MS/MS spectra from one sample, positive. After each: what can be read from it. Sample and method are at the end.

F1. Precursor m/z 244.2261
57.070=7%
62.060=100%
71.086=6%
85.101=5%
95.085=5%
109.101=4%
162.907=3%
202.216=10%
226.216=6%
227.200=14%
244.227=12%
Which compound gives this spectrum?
Putatively N-lauroylethanolamine (C14H29NO2, [M+H]+): N(CCO)C(=O)CCCCCCCCCCC In shorthand, NAE 12:0. Chain, branch and double-bond positions are not determined. Belongs to Organonitrogen compounds. RT 6.4 min.
Fragment ions: 244.227 C14H30NO2+ precursor | 227.200 C14H27O2+ (loss of NH3) | 226.216 C14H28NO+ (loss of H2O) | 109.101 C8H13+ | 95.085 C7H11+ | 71.086 C5H11+ | 62.060 C2H8NO+ | 57.070 C4H9+

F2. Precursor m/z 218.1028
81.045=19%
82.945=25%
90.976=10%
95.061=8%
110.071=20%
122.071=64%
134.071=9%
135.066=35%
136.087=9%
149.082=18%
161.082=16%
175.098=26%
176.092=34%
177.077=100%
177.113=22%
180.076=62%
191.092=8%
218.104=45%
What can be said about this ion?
Ion formula C10H12N5O+; adduct and structure open. This ion alone may not settle the call. RT 8.8 min.
Fragment ions: 218.104 C10H12N5O+ precursor | 191.092 C9H11N4O+ (loss of HCN) | 177.077 C8H9N4O+ (loss of C2H3N) | 175.098 C9H11N4+ (loss of HNCO) | 161.082 C8H9N4+ (loss of C2H3NO) | 149.082 C7H9N4+ (loss of C3H3NO) | 136.087 C7H10N3+ (loss of C3H2N2O) | 135.066 C6H7N4+ (loss of C4H5NO) | 134.071 C7H8N3+ (loss of C3H4N2O) | 122.071 C6H8N3+ (loss of C4H4N2O) | 110.071 C5H8N3+ | 95.061 C5H7N2+ | 81.045 C4H5N2+

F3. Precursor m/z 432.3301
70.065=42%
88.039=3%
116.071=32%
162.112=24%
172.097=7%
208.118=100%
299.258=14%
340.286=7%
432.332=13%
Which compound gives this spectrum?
Tentative composition C23H46NO6+. RT 6.6 min.
Fragment ions: 432.332 C23H46NO6+ precursor | 299.258 C18H35O3+ | 208.118 C8H18NO5+ | 172.097 C8H14NO3+ | 162.112 C7H16NO3+ | 116.071 C5H10NO2+ | 70.065 C4H8N+

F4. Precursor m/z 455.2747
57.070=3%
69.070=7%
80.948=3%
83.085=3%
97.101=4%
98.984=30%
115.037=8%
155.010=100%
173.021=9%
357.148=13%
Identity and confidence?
Likely formula C21H43O8P ([M+H]+, ion C21H44O8P+). Likely class: Glycerophospholipids. RT 8.0 min.
Fragment ions: 173.021 C3H10O6P+ | 155.010 C3H8O5P+ | 98.984 H4O4P+ | 69.070 C5H9+

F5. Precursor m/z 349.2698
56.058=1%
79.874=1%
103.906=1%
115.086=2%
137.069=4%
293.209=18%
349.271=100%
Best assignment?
Ion formula C20H38NaO3+; adduct and structure open. This ion alone may not settle the call. RT 6.7 min.
Fragment ions: 349.271 C20H38NaO3+ precursor | 293.209 C16H30NaO3+ (loss of C4H8)

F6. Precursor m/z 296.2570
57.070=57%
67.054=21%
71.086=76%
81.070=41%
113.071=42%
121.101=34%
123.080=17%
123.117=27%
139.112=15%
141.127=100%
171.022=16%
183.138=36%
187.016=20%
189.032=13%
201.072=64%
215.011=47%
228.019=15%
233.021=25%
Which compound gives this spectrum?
Ion formula C18H34NO2+; adduct and structure open. RT 7.0 min.
Fragment ions: 183.138 C11H19O2+ | 141.127 C9H17O+ | 139.112 C9H15O+ | 123.117 C9H15+ | 123.080 C8H11O+ | 121.101 C9H13+ | 81.070 C6H9+ | 71.086 C5H11+ | 67.054 C5H7+ | 57.070 C4H9+

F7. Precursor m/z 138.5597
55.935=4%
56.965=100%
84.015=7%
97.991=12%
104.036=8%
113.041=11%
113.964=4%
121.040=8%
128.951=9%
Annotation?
Unknown. RT 6.4 min.

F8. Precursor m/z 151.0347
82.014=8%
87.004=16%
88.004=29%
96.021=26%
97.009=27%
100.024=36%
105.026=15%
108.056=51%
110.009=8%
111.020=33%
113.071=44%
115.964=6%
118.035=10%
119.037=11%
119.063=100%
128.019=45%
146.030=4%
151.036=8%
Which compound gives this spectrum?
No confident match or formula. RT 6.5 min.

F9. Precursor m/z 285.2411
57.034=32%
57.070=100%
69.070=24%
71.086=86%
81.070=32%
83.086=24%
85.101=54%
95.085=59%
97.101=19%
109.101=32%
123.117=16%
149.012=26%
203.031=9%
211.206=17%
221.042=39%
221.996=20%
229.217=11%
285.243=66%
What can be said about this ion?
Ion formula C17H33O3+; adduct and structure open. Likely class: Glycerolipids. RT 6.0 min.
Fragment ions: 285.243 C17H33O3+ precursor | 229.217 C14H29O2+ (loss of C3H4O) | 211.206 C14H27O+ (loss of C3H6O2) | 123.117 C9H15+ | 109.101 C8H13+ | 97.101 C7H13+ | 95.085 C7H11+ | 85.101 C6H13+ | 83.086 C6H11+ | 81.070 C6H9+ | 71.086 C5H11+ | 69.070 C5H9+ | 57.070 C4H9+ | 57.034 C3H5O+

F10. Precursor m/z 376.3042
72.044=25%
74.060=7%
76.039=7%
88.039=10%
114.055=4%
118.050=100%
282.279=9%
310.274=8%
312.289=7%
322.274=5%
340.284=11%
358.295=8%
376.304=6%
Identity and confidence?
Ion formula C20H42NO5+; adduct and structure open. Likely class: Carboxylic acids and derivatives. RT 6.3 min.
Fragment ions: 376.304 C20H42NO5+ precursor | 358.295 C20H40NO4+ (loss of H2O) | 340.284 C20H38NO3+ (loss of 2 H2O) | 322.274 C20H36NO2+ (loss of 3 H2O) | 312.289 C19H38NO2+ (loss of CH2O2 + H2O) | 310.274 C19H36NO2+ (loss of CH6O3) | 282.279 C18H36NO+ (loss of C2H6O4) | 118.050 C4H8NO3+ | 114.055 C5H8NO2+ | 88.039 C3H6NO2+ | 76.039 C2H6NO2+ | 74.060 C3H8NO+ | 72.044 C3H6NO+

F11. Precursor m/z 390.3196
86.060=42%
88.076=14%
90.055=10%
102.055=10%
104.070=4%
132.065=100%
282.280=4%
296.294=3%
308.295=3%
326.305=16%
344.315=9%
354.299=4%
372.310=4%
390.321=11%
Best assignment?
Likely formula C21H43NO5 ([M+H]+, ion C21H44NO5+). RT 6.4 min.
Fragment ions: 390.321 C21H44NO5+ precursor | 326.305 C20H40NO2+ (loss of CH2O2 + H2O) | 132.065 C5H10NO3+ | 102.055 C4H8NO2+ | 90.055 C3H8NO2+ | 88.076 C4H10NO+ | 86.060 C4H8NO+
Possible structures for C21H43NO5 [M+H]+ (probability): CCCCCCCCCCCCCCC(O)C(O)C(CO)NC(C)C(=O)O (in silico) 18% | something else 82%

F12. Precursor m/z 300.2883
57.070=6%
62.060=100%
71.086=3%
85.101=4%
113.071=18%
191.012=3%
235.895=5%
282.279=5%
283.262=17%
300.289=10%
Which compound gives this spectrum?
Putatively Palmitoylethanolamide (C18H37NO2, [M+H]+): CCCCCCCCCCCCCCCC(=O)NCCO The spectrum does not place double bonds or branches. Compound class: Carboximidic acids and derivatives. RT 8.1 min.
Fragment ions: 300.289 C18H38NO2+ precursor | 283.262 C18H35O2+ (loss of NH3) | 282.279 C18H36NO+ (loss of H2O) | 85.101 C6H13+ | 71.086 C5H11+ | 62.060 C2H8NO+ | 57.070 C4H9+

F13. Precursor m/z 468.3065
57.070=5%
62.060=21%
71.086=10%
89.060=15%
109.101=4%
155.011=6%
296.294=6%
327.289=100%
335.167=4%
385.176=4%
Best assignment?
Lipid: LPE 17:0 (C22H46NO7P, [M+H]+). RT 7.3 min.
Fragment ions: 327.289 C20H39O3+ | 296.294 C19H38NO+ | 155.011 C3H8O5P+ | 89.060 C4H9O2+ | 71.086 C5H11+ | 62.060 C2H8NO+ | 57.070 C4H9+

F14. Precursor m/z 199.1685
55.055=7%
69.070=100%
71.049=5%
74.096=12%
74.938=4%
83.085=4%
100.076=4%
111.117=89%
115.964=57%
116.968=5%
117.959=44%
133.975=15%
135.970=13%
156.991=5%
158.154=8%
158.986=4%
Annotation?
Ion formula C12H23O2+; adduct and structure open. RT 8.1 min.
Fragment ions: 111.117 C8H15+ (loss of C4H8O2) | 71.049 C4H7O+ | 69.070 C5H9+ | 55.055 C4H7+

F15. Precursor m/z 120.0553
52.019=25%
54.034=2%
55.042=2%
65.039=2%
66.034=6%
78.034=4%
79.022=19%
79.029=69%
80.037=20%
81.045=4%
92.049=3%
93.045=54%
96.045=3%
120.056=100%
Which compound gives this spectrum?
Ion formula C6H6N3+; adduct and structure open. RT 10.2 min.
Fragment ions: 120.056 C6H6N3+ precursor | 93.045 C5H5N2+ (loss of HCN) | 81.045 C4H5N2+ (loss of C2HN) | 80.037 C4H4N2+• | 79.029 C4H3N2+ (loss of C2H3N) | 78.034 C5H4N+ (loss of CH2N2) | 66.034 C4H4N+ (loss of C2H2N2) | 52.019 C3H2N+ (loss of C3H4N2)

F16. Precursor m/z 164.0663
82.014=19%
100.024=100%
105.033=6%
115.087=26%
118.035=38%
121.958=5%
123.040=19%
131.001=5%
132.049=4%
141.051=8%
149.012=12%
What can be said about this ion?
Unassigned. RT 6.4 min.

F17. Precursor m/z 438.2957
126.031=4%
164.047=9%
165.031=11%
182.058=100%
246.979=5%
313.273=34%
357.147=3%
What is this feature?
Likely formula C21H44NO6P ([M+H]+, ion C21H45NO6P+). RT 6.9 min.
Fragment ions: 313.273 C19H37O3+ | 182.058 C5H13NO4P+ | 165.031 C5H10O4P+ | 164.047 C5H11NO3P+

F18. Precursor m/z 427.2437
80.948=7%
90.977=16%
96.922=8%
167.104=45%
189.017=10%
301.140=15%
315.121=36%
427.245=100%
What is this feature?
Likely formula C24H36O5 ([M+Na]+, ion C24H36NaO5+). Likely class: Benzene and substituted derivatives. RT 8.4 min.
Fragment ions: 427.245 C24H36NaO5+ precursor | 315.121 C16H20NaO5+ | 301.140 C16H22NaO4+ | 189.017 C8H6NaO4+ | 167.104 C8H16NaO2+
Possible structures for C24H36O5 [M+Na]+ (probability): CCCCC(CC)COC(=O)c1ccccc1C(=O)OCC(CC)CCC(C)=O (in silico) 14% | 2-O-octanoyl 1-O-octyl benzene-1,2-dicarboxylate, CCCCCCCCOC(=O)c1ccccc1C(=O)OC(=O)CCCCCCC 12% | something else 74%

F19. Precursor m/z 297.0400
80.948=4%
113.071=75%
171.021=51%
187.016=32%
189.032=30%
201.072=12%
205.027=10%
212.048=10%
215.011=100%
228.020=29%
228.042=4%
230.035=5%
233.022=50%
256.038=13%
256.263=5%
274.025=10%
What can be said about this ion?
Unknown. RT 8.1 min.

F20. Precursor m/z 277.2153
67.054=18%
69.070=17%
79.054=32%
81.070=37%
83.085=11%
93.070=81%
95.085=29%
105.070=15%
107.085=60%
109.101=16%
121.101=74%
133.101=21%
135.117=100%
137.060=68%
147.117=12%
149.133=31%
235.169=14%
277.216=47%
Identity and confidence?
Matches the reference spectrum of FA 18:3;O: C18H30O3, ion [M+H-H2O]+. RT 6.7 min.
Fragment ions: 277.216 C18H29O2+ precursor | 235.169 C15H23O2+ (loss of C3H6) | 149.133 C11H17+ | 147.117 C11H15+ | 137.060 C8H9O2+ | 135.117 C10H15+ | 133.101 C10H13+ | 121.101 C9H13+ | 109.101 C8H13+ | 107.085 C8H11+ | 105.070 C8H9+ | 95.085 C7H11+ | 93.070 C7H9+ | 83.085 C6H11+ | 81.070 C6H9+ | 79.054 C6H7+ | 69.070 C5H9+ | 67.054 C5H7+

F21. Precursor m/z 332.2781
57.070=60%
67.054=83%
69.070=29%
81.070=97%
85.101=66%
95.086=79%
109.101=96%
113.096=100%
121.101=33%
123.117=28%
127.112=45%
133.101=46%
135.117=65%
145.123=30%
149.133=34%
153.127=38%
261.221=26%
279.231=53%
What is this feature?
Likely formula C18H34O4 ([M+NH4]+, ion C18H38NO4+). RT 6.6 min.
Fragment ions: 279.231 C18H31O2+ (loss of 2 H2O + NH3) | 261.221 C18H29O+ (loss of H9NO3) | 153.127 C10H17O+ | 149.133 C11H17+ | 145.123 C8H17O2+ | 135.117 C10H15+ | 133.101 C10H13+ | 127.112 C8H15O+ | 123.117 C9H15+ | 121.101 C9H13+ | 113.096 C7H13O+ | 109.101 C8H13+ | 95.086 C7H11+ | 85.101 C6H13+ | 81.070 C6H9+ | 69.070 C5H9+ | 67.054 C5H7+ | 57.070 C4H9+

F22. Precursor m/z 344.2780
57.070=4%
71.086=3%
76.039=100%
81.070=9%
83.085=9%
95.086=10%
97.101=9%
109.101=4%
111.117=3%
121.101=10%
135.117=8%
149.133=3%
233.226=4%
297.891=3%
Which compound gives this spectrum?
Ion formula C19H38NO4+; adduct and structure open. Likely class: Carboxylic acids and derivatives. RT 7.6 min.
Fragment ions: 135.117 C10H15+ | 121.101 C9H13+ | 97.101 C7H13+ | 95.086 C7H11+ | 83.085 C6H11+ | 81.070 C6H9+ | 76.039 C2H6NO2+

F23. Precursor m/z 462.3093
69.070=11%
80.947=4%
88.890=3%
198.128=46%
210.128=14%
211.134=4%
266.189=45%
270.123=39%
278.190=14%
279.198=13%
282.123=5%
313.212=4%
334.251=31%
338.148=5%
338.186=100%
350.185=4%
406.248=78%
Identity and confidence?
Level 3: C29H39N3O2 | [M+H]+ | echinulin or isomer | C=CC(C)(C)c1[nH]c2c(CC=C(C)C)cc(CC=C(C)C)cc2c1CC1NC(=O)C(C)NC1=O. RT 7.4 min.
Fragment ions: 406.248 C25H32N3O2+ (loss of C4H8) | 350.185 C21H24N3O2+ | 338.186 C20H24N3O2+ | 282.123 C16H16N3O2+ | 279.198 C20H25N+• | 278.190 C20H24N+ | 270.123 C15H16N3O2+ | 210.128 C15H16N+ | 198.128 C14H16N+

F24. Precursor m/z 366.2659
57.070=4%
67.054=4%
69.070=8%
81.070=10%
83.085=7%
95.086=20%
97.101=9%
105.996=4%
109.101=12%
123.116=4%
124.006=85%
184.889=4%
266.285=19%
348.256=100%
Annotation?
Likely formula C18H39NO4S ([M+H]+, ion C18H40NO4S+). Likely class: Organic sulfonic acids and derivatives. RT 6.8 min.
Fragment ions: 348.256 C18H38NO3S+ (loss of H2O) | 266.285 C18H36N+ (loss of H4O4S) | 124.006 C2H6NO3S+ | 109.101 C8H13+ | 97.101 C7H13+ | 95.086 C7H11+ | 83.085 C6H11+ | 81.070 C6H9+ | 69.070 C5H9+ | 57.070 C4H9+
Possible structures for C18H39NO4S [M+H]+ (probability): 2-amino-3-hydroxy-octadecane-1-sulfonate, CCCCCCCCCCCCCCCC(O)C(N)CS(=O)(=O)O 49% | something else 51%

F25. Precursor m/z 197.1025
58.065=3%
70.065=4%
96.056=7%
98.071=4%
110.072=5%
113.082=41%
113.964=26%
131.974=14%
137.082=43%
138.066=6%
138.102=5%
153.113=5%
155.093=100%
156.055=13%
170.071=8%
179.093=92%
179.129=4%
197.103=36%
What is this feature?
Likely formula C8H12N4O2 ([M+H]+, ion C8H13N4O2+). RT 8.8 min.
Fragment ions: 197.103 C8H13N4O2+ precursor | 179.093 C8H11N4O+ (loss of H2O) | 155.093 C6H11N4O+ (loss of C2H2O) | 153.113 C7H13N4+ (loss of CO2) | 138.102 C7H12N3+ (loss of CHNO2) | 138.066 C6H8N3O+ (loss of C2H5NO) | 137.082 C6H9N4+ (loss of C2H4O2) | 113.082 C4H9N4+ (loss of C4H4O2) | 110.072 C5H8N3+ (loss of C3H5NO2) | 96.056 C4H6N3+

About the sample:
Sample origin: Loxodonta africana
Mass spectrometer: Q Exactive
Preparation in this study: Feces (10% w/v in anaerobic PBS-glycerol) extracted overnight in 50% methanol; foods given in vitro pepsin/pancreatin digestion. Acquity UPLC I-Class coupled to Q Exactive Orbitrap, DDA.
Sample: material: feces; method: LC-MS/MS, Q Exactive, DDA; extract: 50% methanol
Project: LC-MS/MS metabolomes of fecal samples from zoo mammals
Tags: Feces
